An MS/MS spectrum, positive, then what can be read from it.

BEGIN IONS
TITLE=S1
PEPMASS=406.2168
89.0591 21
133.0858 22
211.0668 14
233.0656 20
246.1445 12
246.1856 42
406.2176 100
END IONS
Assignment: No confident match or formula. RT = 4.2 min

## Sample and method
Organism: Homo sapiens
Instrument: maXis
Preparation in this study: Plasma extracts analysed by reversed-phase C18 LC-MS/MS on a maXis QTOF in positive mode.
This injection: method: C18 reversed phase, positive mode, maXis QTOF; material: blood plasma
Data set: ONR - Human-Plasma - QTOF
Keywords: human, plasma
